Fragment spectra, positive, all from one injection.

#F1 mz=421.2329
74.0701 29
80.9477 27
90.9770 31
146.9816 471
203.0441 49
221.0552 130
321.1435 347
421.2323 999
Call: Ion C18H39NaO7P+, likely [M+Na]+ of C18H39O7P; structure open. Confidence 1.00. Retention 6.5 min.
Possible structures for C18H39O7P [M+Na]+ (probability): Tri(butoxyethyl)phosphate, CCCCOCCOP(=O)(OCCOCCCC)OCCOCCCC (0.17); something else (0.83)
Annotated peaks: 146.9816 = C2H5NaO4P+; 203.0441 = C6H13NaO4P+; 221.0552 = C6H15NaO5P+; 321.1435 = C12H27NaO6P+ (loss of C6H12O); 421.2323 = precursor

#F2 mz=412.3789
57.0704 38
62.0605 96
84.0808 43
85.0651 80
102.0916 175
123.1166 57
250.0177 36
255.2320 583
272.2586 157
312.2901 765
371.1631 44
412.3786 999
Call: Ion C25H50NO3+, likely [M+H]+ of C25H49NO3; structure open. Confidence 0.89. Retention 6.6 min.
Possible structures for C25H49NO3 [M+H]+ (probability): CCCCCCCCCCCCCC(=O)OCCN1C(C)(C)CC(O)CC1(C)C (in silico) (0.18); something else (0.82)
Annotated peaks: 57.0704 = C4H9+; 62.0605 = C2H8NO+; 84.0808 = C5H10N+; 85.0651 = C5H9O+; 102.0916 = C5H12NO+; 123.1166 = C9H15+; 255.2320 = C16H31O2+ (loss of C9H19NO); 272.2586 = C16H34NO2+ (loss of C9H16O); 312.2901 = C19H38NO2+ (loss of C6H12O); 412.3786 = precursor

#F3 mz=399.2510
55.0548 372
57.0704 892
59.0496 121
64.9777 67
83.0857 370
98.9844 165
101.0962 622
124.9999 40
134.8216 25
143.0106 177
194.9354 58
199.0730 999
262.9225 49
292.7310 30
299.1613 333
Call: C18H39O7P, seen as [M+H]+; assigned to Tri(butoxyethyl)phosphate, CCCCOCCOP(=O)(OCCOCCCC)OCCOCCCC. Likely class: Organic phosphoric acids and derivatives. Confidence 0.97. Retention 6.6 min.
Possible structures for C18H39O7P [M+H]+ (probability): Tri(butoxyethyl)phosphate, CCCCOCCOP(=O)(OCCOCCCC)OCCOCCCC (0.97); something else (0.03)
Annotated peaks: 55.0548 = C4H7+; 57.0704 = C4H9+ from *CCCC; 59.0496 = C3H7O+; 83.0857 = C6H11+; 98.9844 = H4O4P+; 101.0962 = C6H13O+ from *CCOCCCC; 143.0106 = C2H8O5P+; 199.0730 = C6H16O5P+; 299.1613 = C12H28O6P+ from *OP(=O)(OCCOCCCC)OCCOCCCC

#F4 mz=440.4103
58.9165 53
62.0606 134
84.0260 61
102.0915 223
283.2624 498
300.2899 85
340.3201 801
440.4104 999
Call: Ion C27H54NO3+, likely [M+H]+ of C27H53NO3; structure open. Likely class: Fatty Acyls. Confidence 0.96. Retention 7.3 min.
Possible structures for C27H53NO3 [M+H]+ (probability): CCCCCCCCCCCCCCCC(=O)OCCN1C(C)(C)CC(O)CC1(C)C (in silico) (0.20); something else (0.80)
Annotated peaks: 62.0606 = C2H8NO+; 102.0915 = C5H12NO+; 283.2624 = C18H35O2+ (loss of C9H19NO); 300.2899 = C18H38NO2+ (loss of C9H16O); 340.3201 = C21H42NO2+ (loss of C6H12O); 440.4104 = precursor

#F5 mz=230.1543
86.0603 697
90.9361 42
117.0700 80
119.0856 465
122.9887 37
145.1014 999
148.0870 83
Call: Ion formula C15H20NO+; adduct and structure open. Confidence 0.99. Retention 7.4 min.
Annotated peaks: 86.0603 = C4H8NO+ (loss of C11H12); 117.0700 = C9H9+ (loss of C6H11NO); 119.0856 = C9H11+ (loss of C6H9NO); 145.1014 = C11H13+ (loss of C4H7NO)

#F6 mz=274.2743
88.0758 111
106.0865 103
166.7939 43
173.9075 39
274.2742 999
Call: Ion formula C16H36NO2+; adduct and structure open. Confidence 1.00. Retention 7.9 min.
Possible structures (probability): Palmitic acid, CCCCCCCCCCCCCCCC(=O)O as [M+NH4]+ (0.30); Lauryldiethanolamine, CCCCCCCCCCCCN(CCO)CCO as [M+H]+ (0.30); something else (0.40)
Annotated peaks: 88.0758 = C4H10NO+ (loss of C12H26O); 106.0865 = C4H12NO2+ (loss of C12H24); 274.2742 = precursor

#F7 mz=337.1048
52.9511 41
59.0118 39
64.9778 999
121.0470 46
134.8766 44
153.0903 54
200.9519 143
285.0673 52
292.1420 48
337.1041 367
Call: No annotation. Retention 8.2 min.

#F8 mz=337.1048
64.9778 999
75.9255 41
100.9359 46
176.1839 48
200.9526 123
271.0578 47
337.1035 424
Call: No confident match or formula. Retention 8.6 min.

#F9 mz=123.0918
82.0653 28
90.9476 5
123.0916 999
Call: Ion formula C7H11N2+; adduct and structure open. Confidence 1.00. Retention 11.8 min.
Annotated peaks: 82.0653 = C5H8N+ (loss of C2H3N); 123.0916 = precursor

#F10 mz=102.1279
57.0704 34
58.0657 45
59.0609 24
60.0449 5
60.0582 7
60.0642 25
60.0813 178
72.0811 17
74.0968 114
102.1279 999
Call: Ion formula C6H16N+; adduct and structure open. Likely class: Organonitrogen compounds. Confidence 1.00. Retention 11.8 min.
Annotated peaks: 57.0704 = C4H9+ (loss of C2H7N); 58.0657 = C3H8N+ (loss of C3H8); 60.0813 = C3H10N+ (loss of C3H6); 72.0811 = C4H10N+ (loss of C2H6); 74.0968 = C4H12N+ (loss of C2H4); 102.1279 = precursor

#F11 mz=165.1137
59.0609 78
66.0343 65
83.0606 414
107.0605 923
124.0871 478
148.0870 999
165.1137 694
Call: Ion formula C8H13N4+; adduct and structure open. Confidence 1.00. Retention 11.8 min.
Annotated peaks: 59.0609 = C2H7N2+ (loss of C6H6N2); 66.0343 = C4H4N+ (loss of C4H9N3); 83.0606 = C4H7N2+ (loss of C4H6N2); 107.0605 = C6H7N2+ (loss of C2H6N2); 124.0871 = C6H10N3+ (loss of C2H3N); 148.0870 = C8H10N3+ (loss of NH3); 165.1137 = precursor

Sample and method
Source given for the study: environmental samples
MS platform: Q Exactive
Sample: method: C18 reversed-phase, positive mode, Q Exactive DDA; material: soil
Title: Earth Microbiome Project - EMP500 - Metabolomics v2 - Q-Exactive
